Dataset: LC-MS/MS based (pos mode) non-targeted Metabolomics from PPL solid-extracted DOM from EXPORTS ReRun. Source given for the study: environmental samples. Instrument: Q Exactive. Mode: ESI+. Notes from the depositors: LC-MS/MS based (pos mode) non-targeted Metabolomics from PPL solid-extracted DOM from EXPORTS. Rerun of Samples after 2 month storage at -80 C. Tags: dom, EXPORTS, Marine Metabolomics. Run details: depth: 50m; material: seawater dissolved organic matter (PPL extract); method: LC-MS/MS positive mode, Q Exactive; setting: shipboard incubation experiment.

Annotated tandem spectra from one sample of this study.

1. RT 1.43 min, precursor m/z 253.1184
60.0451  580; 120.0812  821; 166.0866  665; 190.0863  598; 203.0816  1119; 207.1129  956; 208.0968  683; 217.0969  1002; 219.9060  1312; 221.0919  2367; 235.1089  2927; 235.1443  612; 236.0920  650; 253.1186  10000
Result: Likely formula C12H16N2O4 ([M+H]+, ion C12H17N2O4+). Confidence 0.91.
Assigned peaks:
  60.0451 C2H6NO+
  120.0812 C8H10N+
  166.0866 C9H12NO2+ loss of C3H5NO2
  190.0863 C11H12NO2+ loss of CH5NO2
  203.0816 C11H11N2O2+ loss of CH6O2
  207.1129 C11H15N2O2+ loss of CH2O2
  208.0968 C11H14NO3+ loss of CH3NO
  217.0969 C12H13N2O2+ loss of 2 H2O
  221.0919 C11H13N2O3+ loss of CH4O
  235.1089 C12H15N2O3+ loss of H2O
  236.0920 C12H14NO4+ loss of NH3
  253.1186 C12H17N2O4+ precursor

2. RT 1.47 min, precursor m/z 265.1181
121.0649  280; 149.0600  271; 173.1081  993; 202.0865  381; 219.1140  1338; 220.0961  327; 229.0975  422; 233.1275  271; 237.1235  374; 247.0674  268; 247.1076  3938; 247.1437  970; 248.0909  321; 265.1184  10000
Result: The ion is C13H17N2O4+. Confidence 0.99.
Assigned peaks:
  121.0649 C8H9O+
  149.0600 C9H9O2+
  173.1081 C11H13N2+ loss of C2H4O4
  202.0865 C12H12NO2+ loss of CH5NO2
  219.1140 C12H15N2O2+ loss of CH2O2
  229.0975 C13H13N2O2+ loss of 2 H2O
  237.1235 C12H17N2O3+ loss of CO
  247.1076 C13H15N2O3+ loss of H2O
  265.1184 C13H17N2O4+ precursor

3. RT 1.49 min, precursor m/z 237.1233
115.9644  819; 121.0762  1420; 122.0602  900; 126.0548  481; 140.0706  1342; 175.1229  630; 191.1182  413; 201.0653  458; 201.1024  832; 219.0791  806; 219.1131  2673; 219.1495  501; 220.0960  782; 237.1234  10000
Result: The ion is C12H17N2O3+. Confidence 0.99.
Assigned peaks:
  121.0762 C7H9N2+
  122.0602 C7H8NO+
  126.0548 C6H8NO2+
  140.0706 C7H10NO2+ loss of C5H7NO
  175.1229 C11H15N2+ loss of CH2O3
  191.1182 C11H15N2O+ loss of CH2O2
  201.1024 C12H13N2O+ loss of 2 H2O
  219.1131 C12H15N2O2+ loss of H2O
  237.1234 C12H17N2O3+ precursor

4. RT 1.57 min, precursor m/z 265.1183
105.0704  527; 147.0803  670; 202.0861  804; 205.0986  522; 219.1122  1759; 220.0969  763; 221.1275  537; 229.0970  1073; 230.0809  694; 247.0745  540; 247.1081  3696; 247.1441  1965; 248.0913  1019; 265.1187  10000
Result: The ion is C13H17N2O4+. Confidence 0.99.
Assigned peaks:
  105.0704 C8H9+
  147.0803 C10H11O+
  202.0861 C12H12NO2+ loss of CH5NO2
  205.0986 C11H13N2O2+ loss of C2H4O2
  220.0969 C12H14NO3+ loss of CH3NO
  229.0970 C13H13N2O2+ loss of 2 H2O
  247.1081 C13H15N2O3+ loss of H2O
  265.1187 C13H17N2O4+ precursor

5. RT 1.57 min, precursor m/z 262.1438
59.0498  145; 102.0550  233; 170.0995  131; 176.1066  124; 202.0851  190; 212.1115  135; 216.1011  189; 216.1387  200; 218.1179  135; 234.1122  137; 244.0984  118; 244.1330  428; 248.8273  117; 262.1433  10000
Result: The ion is C15H20NO3+. Confidence 0.98.
Assigned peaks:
  59.0498 C3H7O+
  102.0550 C4H8NO2+
  176.1066 C11H14NO+ loss of C4H6O2
  216.1387 C14H18NO+ loss of CH2O2
  218.1179 C13H16NO2+ loss of C2H4O
  244.1330 C15H18NO2+ loss of H2O
  262.1433 C15H20NO3+ precursor

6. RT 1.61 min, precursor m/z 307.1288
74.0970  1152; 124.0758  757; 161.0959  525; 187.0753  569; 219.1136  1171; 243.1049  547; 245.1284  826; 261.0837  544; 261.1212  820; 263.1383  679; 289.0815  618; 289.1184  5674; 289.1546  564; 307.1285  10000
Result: The ion is C15H19N2O5+. Confidence 0.99.
Assigned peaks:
  74.0970 C4H12N+
  124.0758 C7H10NO+
  161.0959 C11H13O+
  187.0753 C12H11O2+
  219.1136 C12H15N2O2+ loss of C3H4O3
  245.1284 C14H17N2O2+ loss of CH2O3
  289.1184 C15H17N2O4+ loss of H2O
  307.1285 C15H19N2O5+ precursor

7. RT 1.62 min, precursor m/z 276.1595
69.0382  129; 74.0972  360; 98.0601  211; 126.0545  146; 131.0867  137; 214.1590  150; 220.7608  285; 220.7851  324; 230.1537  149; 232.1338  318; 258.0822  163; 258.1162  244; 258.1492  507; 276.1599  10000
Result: The ion is C16H22NO3+. Confidence 0.98.
Possible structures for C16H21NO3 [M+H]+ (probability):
  Annotine, CC12CC34C5CCCN3CC=CC4(O)C1CC5OC2=O, p=0.14
  none of these, p=0.86
Assigned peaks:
  74.0972 C4H12N+
  98.0601 C5H8NO+
  126.0545 C6H8NO2+
  131.0867 C10H11+
  214.1590 C15H20N+ loss of CH2O3
  230.1537 C15H20NO+ loss of CH2O2
  232.1338 C14H18NO2+ loss of C2H4O
  258.1492 C16H20NO2+ loss of H2O
  276.1599 C16H22NO3+ precursor

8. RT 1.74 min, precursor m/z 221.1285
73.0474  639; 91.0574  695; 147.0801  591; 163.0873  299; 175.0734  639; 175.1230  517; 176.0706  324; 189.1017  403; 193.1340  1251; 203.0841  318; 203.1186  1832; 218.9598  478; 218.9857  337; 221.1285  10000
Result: The ion is C12H17N2O2+. Confidence 0.98.
Assigned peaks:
  147.0801 C10H11O+ loss of C2H6N2O
  163.0873 C9H11N2O+ loss of C3H6O
  175.1230 C11H15N2+ loss of CH2O2
  176.0706 C10H10NO2+ loss of C2H7N
  193.1340 C11H17N2O+ loss of CO
  203.1186 C12H15N2O+ loss of H2O
  221.1285 C12H17N2O2+ precursor

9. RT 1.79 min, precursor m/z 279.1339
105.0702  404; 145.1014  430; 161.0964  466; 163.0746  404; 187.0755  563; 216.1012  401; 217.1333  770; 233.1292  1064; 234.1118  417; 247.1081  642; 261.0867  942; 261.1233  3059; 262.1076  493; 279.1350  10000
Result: The ion is C14H19N2O4+. Confidence 0.95.
Assigned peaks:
  105.0702 C8H9+
  145.1014 C11H13+
  161.0964 C11H13O+
  187.0755 C12H11O2+ loss of C2H8N2O2
  217.1333 C13H17N2O+ loss of CH2O3
  233.1292 C13H17N2O2+ loss of CH2O2
  247.1081 C13H15N2O3+ loss of CH4O
  261.1233 C14H17N2O3+ loss of H2O
  262.1076 C14H16NO4+ loss of NH3
  279.1350 C14H19N2O4+ precursor

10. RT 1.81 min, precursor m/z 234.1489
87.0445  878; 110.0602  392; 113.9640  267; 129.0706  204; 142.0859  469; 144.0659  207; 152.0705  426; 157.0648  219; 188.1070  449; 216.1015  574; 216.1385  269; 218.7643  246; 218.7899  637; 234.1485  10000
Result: The ion is C14H20NO2+. Confidence 0.95.
Assigned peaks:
  87.0445 C4H7O2+
  110.0602 C6H8NO+
  129.0706 C10H9+
  142.0859 C7H12NO2+ loss of C7H8
  152.0705 C8H10NO2+ loss of C6H10
  157.0648 C11H9O+ loss of C3H11NO
  188.1070 C12H14NO+ loss of C2H6O
  216.1385 C14H18NO+ loss of H2O
  234.1485 C14H20NO2+ precursor

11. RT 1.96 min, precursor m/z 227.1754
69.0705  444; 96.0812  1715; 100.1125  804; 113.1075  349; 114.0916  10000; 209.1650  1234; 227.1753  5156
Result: The ion is C12H23N2O2+. Confidence 0.99.
Assigned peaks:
  69.0705 C5H9+
  96.0812 C6H10N+
  100.1125 C6H14N+
  114.0916 C6H12NO+
  209.1650 C12H21N2O+ loss of H2O
  227.1753 C12H23N2O2+ precursor

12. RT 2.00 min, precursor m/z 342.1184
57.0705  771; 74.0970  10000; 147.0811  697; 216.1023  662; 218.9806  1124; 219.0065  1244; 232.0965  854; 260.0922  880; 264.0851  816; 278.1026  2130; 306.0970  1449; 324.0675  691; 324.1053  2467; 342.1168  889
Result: Likely formula C15H19NO8 ([M+H]+, ion C15H20NO8+). Confidence 0.91.
Assigned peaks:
  57.0705 C4H9+
  74.0970 C4H12N+
  147.0811 C10H11O+
  216.1023 C13H14NO2+
  260.0922 C14H14NO4+ loss of CH6O4
  278.1026 C14H16NO5+ loss of CH2O2 + H2O
  342.1168 C15H20NO8+ precursor

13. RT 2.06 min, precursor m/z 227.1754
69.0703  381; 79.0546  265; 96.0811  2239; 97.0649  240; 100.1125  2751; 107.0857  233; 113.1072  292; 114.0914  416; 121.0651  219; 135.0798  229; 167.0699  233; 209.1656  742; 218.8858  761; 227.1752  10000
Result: The ion is C12H23N2O2+. Confidence 0.97.
Assigned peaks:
  69.0703 C5H9+
  79.0546 C6H7+
  96.0811 C6H10N+
  97.0649 C6H9O+
  100.1125 C6H14N+
  107.0857 C8H11+
  113.1072 C6H13N2+
  114.0914 C6H12NO+
  121.0651 C8H9O+
  209.1656 C12H21N2O+ loss of H2O
  227.1752 C12H23N2O2+ precursor

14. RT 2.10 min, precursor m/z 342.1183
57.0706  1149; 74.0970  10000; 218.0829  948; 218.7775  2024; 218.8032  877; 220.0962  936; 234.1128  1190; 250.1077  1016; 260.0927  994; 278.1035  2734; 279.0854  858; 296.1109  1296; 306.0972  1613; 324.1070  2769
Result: The ion is C15H20NO8+. Confidence 0.98.
Assigned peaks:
  57.0706 C4H9+
  74.0970 C4H12N+
  234.1128 C13H16NO3+
  250.1077 C13H16NO4+ loss of C2H4O4
  260.0927 C14H14NO4+ loss of CH6O4
  278.1035 C14H16NO5+ loss of CH2O2 + H2O
  306.0972 C15H16NO6+ loss of 2 H2O

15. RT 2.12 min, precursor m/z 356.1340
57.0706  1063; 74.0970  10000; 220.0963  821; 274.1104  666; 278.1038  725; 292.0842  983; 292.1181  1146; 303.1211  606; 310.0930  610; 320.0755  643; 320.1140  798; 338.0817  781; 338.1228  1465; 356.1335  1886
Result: The ion is C16H22NO8+. Confidence 0.94.
Assigned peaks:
  57.0706 C4H9+
  74.0970 C4H12N+
  278.1038 C14H16NO5+ loss of C2H6O3
  292.1181 C15H18NO5+ loss of CH2O2 + H2O
  310.0930 C14H16NO7+ loss of C2H6O
  320.1140 C16H18NO6+ loss of 2 H2O
  356.1335 C16H22NO8+ precursor

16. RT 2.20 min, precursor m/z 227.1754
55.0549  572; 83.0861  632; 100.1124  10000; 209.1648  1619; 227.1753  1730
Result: The ion is C12H23N2O2+. Confidence 1.00.
Assigned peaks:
  55.0549 C4H7+
  83.0861 C6H11+
  100.1124 C6H14N+
  209.1648 C12H21N2O+ loss of H2O
  227.1753 C12H23N2O2+ precursor

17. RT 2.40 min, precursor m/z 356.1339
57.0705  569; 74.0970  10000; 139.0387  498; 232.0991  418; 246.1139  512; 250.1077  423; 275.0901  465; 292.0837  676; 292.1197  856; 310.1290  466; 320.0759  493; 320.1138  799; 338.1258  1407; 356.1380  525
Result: The ion is C16H22NO8+. Confidence 0.98.
Assigned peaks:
  57.0705 C4H9+
  74.0970 C4H12N+
  139.0387 C7H7O3+
  246.1139 C14H16NO3+
  250.1077 C13H16NO4+
  292.1197 C15H18NO5+ loss of CH2O2 + H2O
  310.1290 C15H20NO6+ loss of CH2O2
  320.1138 C16H18NO6+ loss of 2 H2O
  356.1380 C16H22NO8+ precursor

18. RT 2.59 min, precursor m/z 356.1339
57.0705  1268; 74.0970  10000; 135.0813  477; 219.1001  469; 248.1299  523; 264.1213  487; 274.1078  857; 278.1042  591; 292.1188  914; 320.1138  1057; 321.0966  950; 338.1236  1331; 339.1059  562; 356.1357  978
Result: The ion is C16H22NO8+. Confidence 0.98.
Assigned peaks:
  57.0705 C4H9+
  74.0970 C4H12N+
  135.0813 C9H11O+
  274.1078 C15H16NO4+ loss of CH6O4
  292.1188 C15H18NO5+ loss of CH2O2 + H2O
  320.1138 C16H18NO6+ loss of 2 H2O
  338.1236 C16H20NO7+ loss of H2O
  356.1357 C16H22NO8+ precursor

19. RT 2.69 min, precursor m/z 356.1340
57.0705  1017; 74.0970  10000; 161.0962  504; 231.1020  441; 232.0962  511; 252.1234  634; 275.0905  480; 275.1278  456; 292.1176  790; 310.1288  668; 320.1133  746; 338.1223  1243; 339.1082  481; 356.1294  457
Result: The ion is C16H22NO8+. Confidence 0.98.
Assigned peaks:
  57.0705 C4H9+
  74.0970 C4H12N+
  161.0962 C11H13O+
  231.1020 C14H15O3+
  252.1234 C13H18NO4+
  310.1288 C15H20NO6+ loss of CH2O2
  320.1133 C16H18NO6+ loss of 2 H2O
  339.1082 C16H19O8+ loss of NH3

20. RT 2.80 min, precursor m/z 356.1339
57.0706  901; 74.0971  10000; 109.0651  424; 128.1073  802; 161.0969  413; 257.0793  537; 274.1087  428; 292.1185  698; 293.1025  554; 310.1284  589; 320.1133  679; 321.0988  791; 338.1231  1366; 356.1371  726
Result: The ion is C16H22NO8+. Confidence 0.98.
Assigned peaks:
  57.0706 C4H9+
  74.0971 C4H12N+
  109.0651 C7H9O+
  128.1073 C7H14NO+
  161.0969 C11H13O+
  274.1087 C15H16NO4+ loss of CH6O4
  292.1185 C15H18NO5+ loss of CH2O2 + H2O
  293.1025 C15H17O6+ loss of CH5NO2
  320.1133 C16H18NO6+ loss of 2 H2O
  321.0988 C16H17O7+ loss of H2O + NH3
  356.1371 C16H22NO8+ precursor

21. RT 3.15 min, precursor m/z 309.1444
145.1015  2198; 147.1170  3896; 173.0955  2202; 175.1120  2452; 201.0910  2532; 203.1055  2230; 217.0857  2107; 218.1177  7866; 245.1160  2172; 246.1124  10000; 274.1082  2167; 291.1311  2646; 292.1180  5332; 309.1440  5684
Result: The ion is C15H21N2O5+. Confidence 0.99.
Assigned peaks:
  145.1015 C11H13+
  147.1170 C11H15+
  175.1120 C12H15O+
  201.0910 C13H13O2+
  217.0857 C13H13O3+ loss of C2H8N2O2
  218.1177 C13H16NO2+ loss of C2H5NO3
  246.1124 C14H16NO3+ loss of CH5NO2
  274.1082 C15H16NO4+ loss of H2O + NH3
  292.1180 C15H18NO5+ loss of NH3
  309.1440 C15H21N2O5+ precursor

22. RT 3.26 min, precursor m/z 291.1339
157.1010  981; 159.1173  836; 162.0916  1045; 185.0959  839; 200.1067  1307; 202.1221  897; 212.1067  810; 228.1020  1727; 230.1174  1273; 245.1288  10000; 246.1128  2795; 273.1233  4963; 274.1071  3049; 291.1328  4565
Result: The ion is C15H19N2O4+. Confidence 0.99.
Assigned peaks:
  157.1010 C12H13+
  159.1173 C12H15+
  162.0916 C10H12NO+
  185.0959 C13H13O+
  200.1067 C13H14NO+ loss of C2H5NO3
  212.1067 C14H14NO+ loss of CH5NO3
  228.1020 C14H14NO2+ loss of CH5NO2
  230.1174 C14H16NO2+ loss of CH3NO2
  245.1288 C14H17N2O2+ loss of CH2O2
  246.1128 C14H16NO3+ loss of CH3NO
  273.1233 C15H17N2O3+ loss of H2O
  291.1328 C15H19N2O4+ precursor

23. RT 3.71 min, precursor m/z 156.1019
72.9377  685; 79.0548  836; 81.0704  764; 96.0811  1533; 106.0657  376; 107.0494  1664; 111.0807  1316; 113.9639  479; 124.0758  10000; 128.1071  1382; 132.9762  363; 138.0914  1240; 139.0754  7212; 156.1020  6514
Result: The ion is C8H14NO2+. Confidence 1.00.
Assigned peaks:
  79.0548 C6H7+ loss of C2H7NO2
  81.0704 C6H9+ loss of C2H5NO2
  96.0811 C6H10N+ loss of C2H4O2
  107.0494 C7H7O+ loss of CH7NO
  111.0807 C7H11O+ loss of CH3NO
  124.0758 C7H10NO+ loss of CH4O
  128.1071 C7H14NO+ loss of CO
  138.0914 C8H12NO+ loss of H2O
  139.0754 C8H11O2+ loss of NH3
  156.1020 C8H14NO2+ precursor

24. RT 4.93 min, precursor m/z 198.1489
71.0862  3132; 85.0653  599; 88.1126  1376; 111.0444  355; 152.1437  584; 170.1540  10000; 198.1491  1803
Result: The ion is C11H20NO2+. Confidence 1.00.
Assigned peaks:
  71.0862 C5H11+
  85.0653 C5H9O+
  88.1126 C5H14N+
  152.1437 C10H18N+ loss of CH2O2
  170.1540 C10H20NO+ loss of CO
  198.1491 C11H20NO2+ precursor

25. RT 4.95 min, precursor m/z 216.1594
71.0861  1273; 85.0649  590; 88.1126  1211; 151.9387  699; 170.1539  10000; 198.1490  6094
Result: Likely formula C11H21NO3 ([M+H]+, ion C11H22NO3+). Likely class: Fatty Acyls. Confidence 0.99.
Possible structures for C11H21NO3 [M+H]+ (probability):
  6-oxo-6-(pentylamino)hexanoic acid, CCCCCNC(=O)CCCCC(=O)O, p=0.39
  6-(3-methylbutylamino)-6-oxohexanoic acid, CC(C)CCNC(=O)CCCCC(=O)O, p=0.19
  6-(2-methylbutylamino)-6-oxohexanoic acid, CCC(C)CNC(=O)CCCCC(=O)O, p=0.09
  none of these, p=0.33
Assigned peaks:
  71.0861 C5H11+
  85.0649 C5H9O+
  88.1126 C5H14N+
  170.1539 C10H20NO+ loss of CH2O2
  198.1490 C11H20NO2+ loss of H2O

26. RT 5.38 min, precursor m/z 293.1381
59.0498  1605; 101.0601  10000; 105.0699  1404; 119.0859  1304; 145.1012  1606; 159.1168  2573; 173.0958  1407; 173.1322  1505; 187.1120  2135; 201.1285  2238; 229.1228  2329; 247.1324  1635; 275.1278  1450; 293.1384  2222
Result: The ion is C16H21O5+. Confidence 0.99.
Assigned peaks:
  59.0498 C3H7O+
  101.0601 C5H9O2+
  105.0699 C8H9+
  119.0859 C9H11+
  145.1012 C11H13+
  159.1168 C12H15+
  173.0958 C12H13O+
  173.1322 C13H17+
  187.1120 C13H15O+
  201.1285 C14H17O+ loss of C2H4O4
  229.1228 C15H17O2+ loss of CH2O2 + H2O
  275.1278 C16H19O4+ loss of H2O
  293.1384 C16H21O5+ precursor

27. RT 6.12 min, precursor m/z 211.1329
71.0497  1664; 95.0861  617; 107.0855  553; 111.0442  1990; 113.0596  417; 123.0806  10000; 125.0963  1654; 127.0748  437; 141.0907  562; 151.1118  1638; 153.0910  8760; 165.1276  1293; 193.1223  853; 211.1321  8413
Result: The ion is C12H19O3+. Confidence 1.00.
Assigned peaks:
  71.0497 C4H7O+
  95.0861 C7H11+
  107.0855 C8H11+
  111.0442 C6H7O2+
  113.0596 C6H9O2+ loss of C6H10O
  123.0806 C8H11O+ loss of C4H8O2
  125.0963 C8H13O+ loss of C4H6O2
  127.0748 C7H11O2+ loss of C5H8O
  141.0907 C8H13O2+ loss of C4H6O
  151.1118 C10H15O+ loss of C2H4O2
  153.0910 C9H13O2+ loss of C3H6O
  165.1276 C11H17O+ loss of CH2O2
  193.1223 C12H17O2+ loss of H2O
  211.1321 C12H19O3+ precursor

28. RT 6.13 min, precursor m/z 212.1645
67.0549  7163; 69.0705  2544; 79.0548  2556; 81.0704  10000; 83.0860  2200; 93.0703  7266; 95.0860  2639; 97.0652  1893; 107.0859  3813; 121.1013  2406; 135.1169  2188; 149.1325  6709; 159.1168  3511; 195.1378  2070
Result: The ion is C12H22NO2+. Confidence 1.00.
Assigned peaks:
  67.0549 C5H7+
  69.0705 C5H9+
  79.0548 C6H7+
  81.0704 C6H9+
  83.0860 C6H11+
  93.0703 C7H9+
  95.0860 C7H11+
  97.0652 C6H9O+
  107.0859 C8H11+
  121.1013 C9H13+ loss of C3H9NO2
  135.1169 C10H15+ loss of C2H7NO2
  149.1325 C11H17+ loss of CH5NO2
  159.1168 C12H15+ loss of 2 H2O + NH3
  195.1378 C12H19O2+ loss of NH3

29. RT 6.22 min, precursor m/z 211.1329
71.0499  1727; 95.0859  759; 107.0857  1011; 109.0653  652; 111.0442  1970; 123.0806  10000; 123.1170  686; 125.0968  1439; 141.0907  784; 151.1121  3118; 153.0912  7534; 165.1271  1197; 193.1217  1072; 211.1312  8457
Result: Unknown.

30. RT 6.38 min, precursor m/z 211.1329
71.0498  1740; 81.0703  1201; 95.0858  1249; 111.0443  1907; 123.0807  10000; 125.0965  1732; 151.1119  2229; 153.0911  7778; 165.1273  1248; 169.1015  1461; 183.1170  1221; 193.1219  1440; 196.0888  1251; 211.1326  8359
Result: The ion is C12H19O3+. Confidence 1.00.
Assigned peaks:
  71.0498 C4H7O+
  81.0703 C6H9+
  95.0858 C7H11+
  111.0443 C6H7O2+
  123.0807 C8H11O+ loss of C4H8O2
  125.0965 C8H13O+ loss of C4H6O2
  151.1119 C10H15O+ loss of C2H4O2
  153.0911 C9H13O2+ loss of C3H6O
  165.1273 C11H17O+ loss of CH2O2
  193.1219 C12H17O2+ loss of H2O
  211.1326 C12H19O3+ precursor

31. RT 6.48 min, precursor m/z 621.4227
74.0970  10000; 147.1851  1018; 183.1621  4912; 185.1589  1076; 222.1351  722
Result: No confident match or formula.

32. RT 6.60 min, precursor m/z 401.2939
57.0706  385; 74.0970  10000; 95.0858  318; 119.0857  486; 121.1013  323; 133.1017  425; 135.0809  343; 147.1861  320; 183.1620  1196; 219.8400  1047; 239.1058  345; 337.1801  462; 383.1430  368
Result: Unknown.

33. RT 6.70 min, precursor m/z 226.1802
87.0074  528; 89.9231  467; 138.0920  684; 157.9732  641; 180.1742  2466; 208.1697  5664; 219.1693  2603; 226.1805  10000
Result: The ion is C13H24NO2+. Confidence 0.97.
Possible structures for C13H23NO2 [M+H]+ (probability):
  3-(dimethylaminomethylidene)-5-hexyloxolan-2-one, CCCCCCC1CC(=CN(C)C)C(=O)O1, p=0.10
  none of these, p=0.90
Assigned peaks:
  138.0920 C8H12NO+ loss of C5H12O
  208.1697 C13H22NO+ loss of H2O
  226.1805 C13H24NO2+ precursor
